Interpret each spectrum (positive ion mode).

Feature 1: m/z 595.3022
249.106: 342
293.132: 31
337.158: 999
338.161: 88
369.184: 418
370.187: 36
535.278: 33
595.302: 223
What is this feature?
Not annotated. It comes off at 254 s.

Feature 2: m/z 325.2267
62.060: 47
74.096: 46
84.081: 123 "C5H10N+"
86.096: 999 "C5H12N+"
91.054: 626 "C7H7+"
95.085: 35
99.044: 44
163.073: 37
221.117: 41
233.164: 390 "C14H21N2O+ (loss of C7H8)"
247.132: 36
289.179: 30
307.153: 54
325.227: 402 "C21H29N2O+ precursor"
Annotation?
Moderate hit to Denatonium, c1(NC(=O)C[N+](CC)(CC)Cc2ccccc2)c(C)cccc1C; C21H29N2O as [M]+. The formula is firmer than the structure. It comes off at 257 s.

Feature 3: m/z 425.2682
55.017: 155 "C3H3O+"
67.054: 153 "C5H7+"
69.070: 50 "C5H9+"
85.065: 182 "C5H9O+"
95.049: 326 "C6H7O+"
95.085: 69 "C7H11+"
97.065: 51 "C6H9O+"
99.044: 45 "C5H7O2+"
107.085: 49 "C8H11+"
109.101: 64 "C8H13+"
113.059: 411 "C6H9O2+"
123.080: 85 "C8H11O+"
125.059: 54 "C7H9O2+"
137.096: 107 "C9H13O+"
161.096: 47 "C11H13O+"
173.096: 73 "C12H13O+"
183.116: 65 "C14H15+"
185.132: 64 "C14H17+"
191.106: 50 "C12H15O2+"
199.111: 66 "C14H15O+"
221.132: 46 "C17H17+"
223.148: 269 "C17H19+"
245.153: 50 "C16H21O2+"
247.147: 59 "C19H19+"
265.158: 258 "C19H21O+"
283.168: 999 "C19H23O2+"
284.172: 135
293.188: 55 "C21H25O+"
295.204: 128 "C21H27O+"
311.200: 70 "C21H27O2+"
360.996: 57
385.023: 68
389.246: 62 "C27H33O2+ (loss of 2 H2O)"
407.256: 216 "C27H35O3+ (loss of H2O)"
408.261: 48
425.265: 456 "C27H37O4+ precursor"
What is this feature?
Tentative composition C27H37O4+. It comes off at 253 s.

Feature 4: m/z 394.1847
57.034: 97 "C3H5O+"
81.070: 34
93.070: 45 "C7H9+"
102.091: 32
121.064: 34
123.044: 48 "C7H7O2+"
125.059: 519 "C7H9O2+"
135.080: 41 "C9H11O+"
137.059: 143 "C8H9O2+"
139.075: 255 "C8H11O2+"
151.073: 40
163.075: 353 "C10H11O2+"
165.090: 37
177.088: 47
181.085: 953 "C10H13O3+"
182.089: 62
197.080: 999 "C10H13O4+"
198.084: 57
207.098: 52
213.999: 73 "C7H4NO7+"
241.086: 58
299.091: 58 "C17H15O5+ (loss of C3H13NO2)"
317.101: 90 "C17H17O6+ (loss of C3H11NO)"
359.111: 131
376.077: 36
377.121: 60
377.229: 47
Identity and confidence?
Ion C20H28NO7+, likely [M+NH4]+ of C20H24O7; structure open. It comes off at 251 s.

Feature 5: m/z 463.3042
67.054: 104 "C5H7+"
85.065: 339 "C5H9O+"
95.049: 108 "C6H7O+"
95.085: 112 "C7H11+"
105.070: 42 "C8H9+"
109.065: 61 "C7H9O+"
113.059: 334 "C6H9O2+"
121.064: 63 "C8H9O+"
123.080: 51 "C8H11O+"
145.101: 46 "C11H13+"
157.101: 41 "C12H13+"
159.116: 53 "C12H15+"
165.090: 39
173.132: 49 "C13H17+"
179.106: 40 "C11H15O2+"
201.127: 50 "C14H17O+"
249.163: 58 "C19H21+"
267.174: 229
273.076: 42
279.210: 138
284.172: 48
285.184: 174 "C19H25O2+"
297.220: 300 "C21H29O+"
303.194: 137 "C19H27O3+"
351.231: 58 "C24H31O2+"
369.240: 55 "C24H33O3+ (loss of C3H10O3)"
387.252: 363 "C24H35O4+ (loss of C3H8O2)"
388.255: 55
391.262: 98 "C27H35O2+ (loss of H8O4)"
409.272: 173 "C27H37O3+ (loss of 3 H2O)"
426.271: 42
427.283: 177 "C27H39O4+ (loss of 2 H2O)"
444.281: 55
445.293: 999 "C27H41O5+ (loss of H2O)"
446.297: 168
463.304: 297 "C27H43O6+ precursor"
What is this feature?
Composition C27H43O6+; not identified further. Class: Steroids and steroid derivatives. It comes off at 250 s.

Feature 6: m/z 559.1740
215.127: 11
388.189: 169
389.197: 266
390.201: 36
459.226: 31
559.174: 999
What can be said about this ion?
No annotation. It comes off at 255 s.

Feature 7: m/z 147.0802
55.018: 76 "C3H3O+ (loss of C7H8)"
91.054: 490 "C7H7+ (loss of C3H4O)"
92.057: 32
103.054: 85 "C8H7+ (loss of C2H4O)"
105.070: 86 "C8H9+ (loss of C2H2O)"
107.049: 37 "C7H7O+ (loss of C3H4)"
117.070: 124 "C9H9+ (loss of CH2O)"
118.065: 95
119.049: 41 "C8H7O+ (loss of C2H4)"
119.085: 826 "C9H11+ (loss of CO)"
120.088: 59
123.964: 81
124.014: 46
129.070: 85 "C10H9+ (loss of H2O)"
132.057: 28
147.080: 999 "C10H11O+ precursor"
Which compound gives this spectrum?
Composition C10H11O+; not identified further. It comes off at 257 s.

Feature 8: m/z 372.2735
76.076: 92 "C3H10NO+"
81.070: 79 "C6H9+"
84.081: 49 "C5H10N+"
101.023: 62 "C4H5O3+"
116.107: 999 "C6H14NO+"
117.110: 34
123.116: 213 "C9H15+"
142.122: 43 "C8H16NO+"
147.065: 37
189.054: 50
372.273: 455 "C20H38NO5+ precursor"
Annotation?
Ion C20H38NO5+, likely [M+H]+ of C20H37NO5; structure open. Class: Fatty Acyls. It comes off at 254 s.
Chance of each structure for C20H37NO5 [M+H]+: CCOC(=O)CCCCC(=O)OC1CC(C)(C)N(CCOC)C(C)(C)C1 (in silico) 0.13; other 0.87

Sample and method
Sample origin: Alternaria
Instrument: Q Exactive
Preparation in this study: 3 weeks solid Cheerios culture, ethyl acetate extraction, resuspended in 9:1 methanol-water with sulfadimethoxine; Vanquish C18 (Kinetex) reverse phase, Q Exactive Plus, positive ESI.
Time: 3 weeks
Material: fungal culture extract
Extract: ethyl acetate
Method: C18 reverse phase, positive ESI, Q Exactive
Dataset: Chemical and Genetic Fungal Diversity
Keywords: LCMS, ALTERNARIA
